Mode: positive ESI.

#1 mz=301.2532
LARGE (>20%): [81.0337 [C5H5O+] / 81.0698 [C6H9+] / 82.0740 / 95.0496 [C6H7O+] / 95.0860 [C7H11+] / 107.0522 / 117.0713 / 121.0649 [C8H9O+ (C13H24 lost)] / 165.1267 [C11H17O+ (C10H16 lost)] / 301.2550]
MEDIUM (5-20%): [79.0562 / 97.0658 [C6H9O+] / 111.1177 [C8H15+ (C13H18O lost)] / 284.3024]
Best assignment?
Ion formula C21H33O+; adduct and structure open. (p = 0.95). Observed at 5.5 min.
Chance of each structure for C21H32O [M+H]+: Allylestrenol, C=CCC1(O)CCC2C3CCC4=CCCCC4C3CCC21C (47%) | other (53%)

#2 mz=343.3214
LARGE (>20%): [81.0706 [C6H9+] / 83.0862 [C6H11+] / 87.0441 [C4H7O2+] / 93.0708 [C7H9+] / 95.0862 [C7H11+] / 97.1020 [C7H13+] / 109.1017 [C8H13+] / 111.1161 [C8H15+] / 121.1020 [C9H13+] / 123.1174 [C9H15+] / 135.1185 / 149.1335 [C11H17+ (C10H26O3 lost)] / 289.2906 [C21H37+ (3 H2O lost)] / 307.2970]
Best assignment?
C21H43O3+; most likely C21H42O3 as [M+H]+. No structure assigned. Class: Fatty Acyls. (p = 0.98). Observed at 5.5 min.

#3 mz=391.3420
LARGE (>20%): [89.0602 / 133.0864 / 195.1228 [C8H19O5+ (C14H28 lost)] / 391.3428 [C22H47O5+ (precursor)]]
MEDIUM (5-20%): [85.1023 [C6H13+] / 90.0649 / 107.0718 / 151.0976 [C6H15O4+] / 177.1126]
SMALL (<5%): [99.1181 / 111.1175 [C8H15+] / 127.1476 [C9H19+] / 196.1254 / 197.2272 [C14H29+ (C8H18O5 lost)]]
Identity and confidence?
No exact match. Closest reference: 3,6,9,12-Tetraoxatetracosan-1-ol, CCCCCCCCCCCCOCCOCCOCCOCCO ([M+H]+ 363.3105), shifted by +28.0313 (+C2H4). (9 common, 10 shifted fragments) Ion C22H47O5+, neutral C22H46O5. The scaffold is a hypothesis. Observed at 5.6 min.

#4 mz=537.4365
LARGE (>20%): [89.0605 / 133.0860 / 177.1126]
MEDIUM (5-20%): [83.0860 [C6H11+] / 85.1021 [C6H13+] / 107.0714 [C4H11O3+] / 113.1323 [C8H17+] / 117.0930 / 141.1641 [C10H21+] / 211.2440 / 299.2940 [C19H39O2+] / 327.2020 [C14H31O8+] / 343.3209 [C21H43O3+ (C8H18O5 lost)] / 537.4365 [C29H61O8+ (precursor)]]
What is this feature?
C29H61O8+; most likely C29H60O8 as [M+H]+. No structure assigned. Class: Organooxygen compounds. (p = 0.98). Observed at 5.6 min.
Chance of each structure for C29H60O8 [M+H]+: CCCCCCCCCCCCCCCOCCOCCOCCOCCOCCOCCOCCO (37%) | CC(C)CCCC(C)CCCC(C)CCOCCOCCOCCOCCOCCOCCOCCO (3%) | other (60%)

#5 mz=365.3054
LARGE (>20%): [79.0545 [C6H7+] / 81.0706 [C6H9+] / 83.0855 [C6H11+] / 89.0603 / 93.0709 [C7H9+] / 95.0861 [C7H11+] / 97.1024 / 107.0863 [C8H11+] / 109.1011 [C8H13+] / 121.1021 [C9H13+] / 135.1173 [C10H15+] / 151.0967 / 287.2711 / 305.2809]
What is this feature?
Ion formula C23H41O3+; adduct and structure open. (p = 1.00). Observed at 5.7 min.

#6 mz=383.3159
LARGE (>20%): [79.0542 [C6H7+] / 81.0704 [C6H9+] / 83.0860 [C6H11+] / 93.0708 [C7H9+] / 95.0860 [C7H11+] / 107.0860 [C8H11+] / 109.1020 [C8H13+] / 121.1013 [C9H13+] / 123.1176 [C9H15+] / 133.1019 [C10H13+] / 135.1174 [C10H15+] / 147.1178 [C11H15+] / 287.2747 [C21H35+ (C2H8O4 lost)] / 305.2837 [C21H37O+ (C2H6O3 lost)]]
What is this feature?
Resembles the [M+H]+ spectrum of Avocadene 2-acetate (C=CCCCCCCCCCCCC(O)CC(CO)OC(C)=O, m/z 329.2686); the precursor differs by +C4H6. (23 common, 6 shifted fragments) Ion C23H43O4+, neutral C23H42O4. Treat the relationship as a lead only. Observed at 5.7 min.

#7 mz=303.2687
LARGE (>20%): [79.0550 [C6H7+] / 81.0341 [C5H5O+] / 81.0702 [C6H9+] / 83.0859 [C6H11+] / 93.0701 [C7H9+] / 95.0863 [C7H11+] / 97.1019 [C7H13+] / 109.1011 [C8H13+ (C13H22O lost)] / 119.0857 [C9H11+ (C12H24O lost)] / 121.1025 / 123.0817 / 303.2687 [C21H35O+ (precursor)]]
MEDIUM (5-20%): [107.0873 / 131.0858 [C10H11+ (C11H24O lost)]]
What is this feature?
Ion formula C21H35O+; adduct and structure open. (p = 1.00). Observed at 5.8 min.
Chance of each structure for C21H34O [M+H]+: 2-[(8Z,11Z)-heptadeca-8,11-dienyl]furan, CCCCCC=CCC=CCCCCCCCc1ccco1 (11%) | other (89%)

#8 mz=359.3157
LARGE (>20%): [81.0704 [C6H9+] / 83.0867 / 95.0862 [C7H11+] / 97.1019 [C7H13+] / 109.1018 [C8H13+] / 111.1168 [C8H15+] / 123.1174 [C9H15+]]
MEDIUM (5-20%): [89.0596 / 110.1055 / 137.1317 [C10H17+] / 151.1487 [C11H19+] / 263.2731 [C19H35+ (C2H8O4 lost)] / 281.2846 [C19H37O+ (C2H6O3 lost)] / 323.2959]
What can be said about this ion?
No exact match. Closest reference: 2,4-dihydroxyheptadecyl acetate, CCCCCCCCCCCCCC(O)CC(O)COC(C)=O ([M+H]+ 331.2843), shifted by +28.0313 (+C2H4). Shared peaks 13, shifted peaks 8. Formula C21H42O4, [M+H]+. Reads as C2H4 more (chain two carbons longer, or two methyls). The formula is firmer than the structure. Observed at 6.1 min.

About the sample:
Source: Homo sapiens
Instrument: maXis
Extract: 90% ethanol
Material: feces (swab extract)
Method: RP C18 LC-MS/MS positive, maXis qTOF
Study: AMG 500 antibiotics 09222016
